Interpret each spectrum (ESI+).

{"spectrum": 1, "charge": "1+", "precursorMz": 544.3352, "mz_array": [86.0951, 104.1062, 124.9987, 184.0729, 258.1093, 361.2732, 485.2646, 520.3420, 526.3309, 544.3414], "intensity_array": [21, 354, 9, 801, 18, 8, 19, 16, 213, 1000], "ion": ["", "C5H14NO+", "", "", "", "", "", "", "C28H49NO6P+ (H2O lost)", "C28H51NO7P+ (precursor)"]}
Call: C28H51NO7P+; most likely C28H50NO7P as [M+H]+. No structure assigned. RT 169 s.

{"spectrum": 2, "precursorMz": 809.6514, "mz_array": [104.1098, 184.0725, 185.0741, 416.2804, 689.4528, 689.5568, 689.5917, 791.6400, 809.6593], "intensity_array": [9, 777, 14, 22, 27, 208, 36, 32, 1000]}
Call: Not annotated. RT 158 s.

{"spectrum": 3, "charge": "1+", "precursorMz": 536.3655, "mz_array": [86.0945, 104.1057, 105.1097, 106.1127, 124.9964, 147.0624, 184.0733, 185.0753, 186.0714, 186.0794, 221.0814, 258.1085, 281.0508, 326.9733, 341.0178, 353.3068, 415.0396, 449.2873, 459.2886, 503.1099, 508.3655, 518.3574, 518.3815, 526.3769, 536.3715], "intensity_array": [16, 303, 30, 11, 10, 22, 663, 78, 12, 22, 15, 14, 163, 12, 23, 15, 72, 26, 20, 23, 227, 124, 27, 1000, 606], "ion": ["", "C5H14NO+", "", "", "", "", "", "", "", "", "", "", "", "", "", "", "", "", "", "", "", "C27H53NO6P+ (H2O lost)", "", "", "C27H55NO7P+ (precursor)"]}
Call: LPC 19:1, C27H54NO7P, [M+H]+; lysophosphatidylcholine by its class-specific fragments. RT 173 s.

{"spectrum": 4, "charge": "1+", "precursorMz": 414.3571, "mz_array": [60.0807, 71.0856, 83.0887, 85.0272, 99.1161, 142.0278, 144.1031, 182.0312, 214.0676, 253.2503, 355.2833, 376.1147, 414.3603], "intensity_array": [62, 14, 21, 646, 17, 34, 48, 8, 159, 9, 183, 17, 1000], "ion": ["C3H10N+", "", "", "C4H5O2+", "", "", "", "", "", "", "C21H39O4+ (C3H9N lost)", "", ""]}
Call: [M+H]+ of CAR 17:0, C24H47NO4 (rule-based lipid annotation). RT 156 s.

{"spectrum": 5, "charge": "1+", "precursorMz": 572.3659, "mz_array": [60.0799, 86.0935, 104.1061, 124.9998, 184.0726, 258.1092, 327.2896, 433.2738, 492.3450, 510.3598, 554.3611, 570.6090], "intensity_array": [11, 22, 562, 15, 997, 33, 36, 22, 283, 1000, 298, 13], "ion": ["", "", "C5H14NO+", "", "", "", "", "", "C25H51NO6P+ (C5H4O lost)", "", "C30H53NO6P+ (H2O lost)", ""]}
Call: Lipid: LPC 22:4 (C30H54NO7P, [M+H]+). RT 172 s.

{"spectrum": 6, "charge": "1+", "precursorMz": 155.1533, "mz_array": [46.0653, 55.0546, 73.0760, 79.0553, 81.0711, 83.0851], "intensity_array": [80, 211, 1000, 13, 31, 103], "ion": ["C2H8N+", "C4H7+", "C3H9N2+ (C6H10 lost)", "", "", "C6H11+ (C3H8N2 lost)"]}
Call: Composition C9H19N2+; not identified further. Class: Organonitrogen compounds. RT 158 s.

{"spectrum": 7, "charge": "1+", "precursorMz": 136.0603, "mz_array": [43.0310, 55.0322, 67.0298, 77.0135, 77.0381, 91.0520, 92.0242, 94.0389, 109.0060, 109.0129, 109.0513, 119.0350, 120.0888, 121.0831, 136.0621], "intensity_array": [19, 21, 79, 25, 42, 28, 175, 79, 40, 126, 80, 1000, 21, 11, 610], "ion": ["", "", "C3H3N2+ (C2H3N3 lost)", "", "", "", "C4H2N3+ (CH4N2 lost)", "C4H4N3+ (CH2N2 lost)", "", "", "C4H5N4+ (HCN lost)", "C5H3N4+ (NH3 lost)", "", "", "C5H6N5+ (precursor)"]}
Call: Putatively Adenine (C5H5N5, [M+H]+): Nc1ncnc2[nH]cnc12. RT 155 s.

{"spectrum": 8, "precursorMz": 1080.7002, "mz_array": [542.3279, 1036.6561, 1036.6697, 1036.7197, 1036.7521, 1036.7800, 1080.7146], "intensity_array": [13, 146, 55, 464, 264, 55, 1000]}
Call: Unknown. RT 172 s.

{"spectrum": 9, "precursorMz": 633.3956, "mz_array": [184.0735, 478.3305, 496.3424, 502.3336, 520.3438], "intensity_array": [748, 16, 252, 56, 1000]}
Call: Not annotated. RT 166 s.

{"spectrum": 10, "charge": "1+", "precursorMz": 492.3055, "mz_array": [104.1061, 124.9982, 184.0738, 309.2479, 337.2739, 474.3065, 474.3261, 492.3105], "intensity_array": [501, 40, 1000, 48, 50, 236, 39, 391], "ion": ["C5H14NO+", "C2H6O4P+", "", "", "C21H37O3+", "", "", "C24H47NO7P+ (precursor)"]}
Call: LPC 16:2, C24H46NO7P, [M+H]+; lysophosphatidylcholine by its class-specific fragments. RT 176 s.

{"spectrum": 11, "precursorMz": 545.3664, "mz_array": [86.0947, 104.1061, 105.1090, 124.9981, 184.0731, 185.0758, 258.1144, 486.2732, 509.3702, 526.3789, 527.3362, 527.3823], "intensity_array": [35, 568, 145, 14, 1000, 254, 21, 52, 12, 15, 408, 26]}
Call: Unknown. RT 173 s.

{"spectrum": 12, "charge": "1+", "precursorMz": 462.3697, "mz_array": [73.0442, 85.0284, 86.0949, 123.1174, 124.9990, 147.0643, 184.0729, 207.0378, 223.0612, 225.1685, 341.0201, 359.0241, 424.3437, 426.3184, 429.0821, 429.1003], "intensity_array": [18, 41, 44, 11, 37, 18, 1000, 10, 11, 11, 292, 34, 463, 40, 30, 45], "ion": ["", "", "C5H12N+", "", "", "", "", "", "", "", "", "", "", "", "", ""]}
Call: Composition C25H53NO4P+; not identified further. RT 157 s.

{"spectrum": 13, "charge": "1+", "precursorMz": 396.3098, "mz_array": [55.0547, 60.0792, 69.0689, 81.0682, 83.0826, 83.0883, 85.0275, 95.0841, 97.0975, 107.0813, 109.1009, 133.1046, 135.1163, 137.0982, 137.1337, 139.1200, 144.0935, 151.0676, 213.1040, 217.1914, 235.2042, 255.1538, 281.1711, 327.2544, 343.2593, 386.1170, 386.3246, 396.3132], "intensity_array": [15, 114, 25, 18, 21, 12, 1000, 39, 33, 10, 14, 23, 31, 23, 31, 16, 32, 25, 20, 30, 41, 53, 11, 18, 12, 13, 144, 938], "ion": ["", "C3H10N+", "", "", "", "", "C4H5O2+", "", "", "", "", "", "", "", "", "", "", "", "", "", "C16H27O+", "", "", "", "", "", "", ""]}
Call: Composition C23H42NO4+; not identified further. Class: Fatty Acyls. RT 153 s.

{"spectrum": 14, "charge": "1+", "precursorMz": 548.3655, "mz_array": [86.0956, 104.1060, 105.1086, 184.0724, 185.0740, 186.0799, 258.1088, 365.3056, 471.2842, 485.2608, 489.2875, 526.3293, 530.3571, 544.3401, 546.6738, 548.3713], "intensity_array": [17, 348, 7, 667, 20, 11, 21, 17, 7, 12, 7, 139, 219, 566, 7, 1000], "ion": ["", "C5H14NO+", "", "", "", "", "", "", "", "", "", "", "C28H53NO6P+ (H2O lost)", "", "", "C28H55NO7P+ (precursor)"]}
Call: Lipid: LPC 20:2 (C28H54NO7P, [M+H]+). RT 169 s.

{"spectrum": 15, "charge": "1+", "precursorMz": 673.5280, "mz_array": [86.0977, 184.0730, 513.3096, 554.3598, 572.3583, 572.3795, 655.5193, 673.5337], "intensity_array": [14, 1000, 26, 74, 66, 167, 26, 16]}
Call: C37H74N2O6P+; most likely C37H73N2O6P as [M+H]+. No structure assigned. RT 160 s.

{"spectrum": 16, "charge": "1+", "precursorMz": 468.3044, "mz_array": [60.0798, 86.0959, 104.1070, 124.9993, 184.0746, 258.1151, 285.2433, 391.2285, 450.3035, 468.3112], "intensity_array": [11, 45, 479, 15, 1000, 19, 45, 21, 200, 377], "ion": ["", "C5H12N+", "C5H14NO+", "", "C12H10NO+", "", "", "", "", ""]}
Call: Level 3: LPC 14:0 | C22H46NO7P | [M+H]+. RT 178 s.

{"spectrum": 17, "charge": "1+", "precursorMz": 502.3245, "mz_array": [86.0958, 104.1055, 124.9965, 163.0159, 166.0633, 171.1089, 181.0263, 184.0721, 258.1068, 269.2255, 311.2576, 330.2836, 361.2676, 361.2811, 443.2570, 476.3136, 494.3243, 494.3478, 502.3311], "intensity_array": [52, 7, 9, 15, 11, 5, 8, 222, 12, 10, 11, 6, 46, 23, 115, 11, 43, 11, 1000], "ion": ["C5H12N+", "", "", "", "", "", "", "C5H15NO4P+", "C8H21NO6P+", "C20H29+", "C19H35O3+", "", "C23H37O3+", "C20H42O3P+", "C23H40O6P+ (C3H9N lost)", "C24H47NO6P+ (C2H2 lost)", "", "", "C26H49NO6P+ (precursor)"]}
Call: Composition C26H49NO6P+; not identified further. Another ion of the same compound would help confirm this. RT 172 s.

{"spectrum": 18, "charge": "1+", "precursorMz": 370.2943, "mz_array": [60.0799, 69.0685, 80.9476, 81.0671, 85.0275, 93.0715, 95.0862, 109.1025, 114.0667, 121.0936, 135.1185, 136.0436, 139.1086, 144.1021, 157.0469, 191.1849, 257.1223, 311.2220, 370.2944], "intensity_array": [64, 56, 18, 14, 1000, 19, 15, 11, 221, 53, 18, 23, 30, 12, 19, 77, 40, 102, 512], "ion": ["C3H10N+", "C5H9+", "", "", "C4H5O2+", "", "", "", "", "", "", "", "", "", "", "", "", "C18H31O4+ (C3H9N lost)", "C21H40NO4+ (precursor)"]}
Call: acylcarnitine; CAR 14:1; C21H39NO4; [M+H]+. RT 162 s.

{"spectrum": 19, "charge": "1+", "precursorMz": 568.3334, "mz_array": [60.0800, 71.0732, 86.0954, 104.1056, 184.0725, 258.1115, 281.0531, 283.0481, 343.0185, 355.3205, 385.2685, 461.2931, 509.2491, 509.2687, 510.3517, 520.3751, 538.3843, 538.4363, 550.3341], "intensity_array": [13, 10, 36, 464, 816, 23, 16, 24, 27, 32, 24, 21, 19, 19, 33, 220, 1000, 16, 238], "ion": ["", "", "", "C5H14NO+", "", "", "", "", "", "", "", "", "", "", "", "", "", "", ""]}
Call: [M+H]+ of LPC 22:6, C30H50NO7P (rule-based lipid annotation). RT 172 s.

{"spectrum": 20, "charge": "1+", "precursorMz": 400.3418, "mz_array": [60.0799, 85.0277, 113.0340, 144.1017, 239.2378, 257.2545, 341.2702, 400.3470], "intensity_array": [62, 828, 54, 30, 57, 12, 193, 1000], "ion": ["C3H10N+", "C4H5O2+", "", "C7H14NO2+", "C16H31O+", "", "C20H37O4+ (C3H9N lost)", ""]}
Call: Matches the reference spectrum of CAR 16:0: C23H45NO4, ion [M+H]+. The spectrum gives chain length, not branching or attachment site. RT 158 s.

{"spectrum": 21, "charge": "1+", "precursorMz": 538.3850, "mz_array": [86.0946, 104.1057, 184.0726, 258.1093, 281.0513, 355.3224, 417.0334, 461.3057, 518.3604, 520.3773, 536.3748, 538.3891], "intensity_array": [15, 294, 523, 16, 7, 20, 5, 7, 11, 215, 22, 1000], "ion": ["", "C5H14NO+", "", "", "", "", "", "", "", "C27H55NO6P+ (H2O lost)", "", "C27H57NO7P+ (precursor)"]}
Call: LPC 19:0, C27H56NO7P, [M+H]+; lysophosphatidylcholine by its class-specific fragments. RT 168 s.

{"spectrum": 22, "charge": "1+", "precursorMz": 522.3527, "mz_array": [86.0955, 104.1061, 184.0756, 339.2903, 504.3463, 522.3575], "intensity_array": [14, 133, 1000, 14, 102, 363], "ion": ["", "C5H14NO+", "C12H10NO+", "", "C26H51NO6P+ (H2O lost)", "C26H53NO7P+ (precursor)"]}
Call: Composition C26H53NO7P+; not identified further. Class: Glycerophospholipids. RT 168 s.

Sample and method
Preparation in this study: UPLC-QTOF-MS of vinegar, positive mode.
Study design: Metabolites in vinegar were profiled by UPLC-QTOF-MS.
Run details: method: positive mode UPLC-QTOF; run type: pooled QC
Data set: Analysis of metabolites in vinegar using UPLC-Qtof-MS
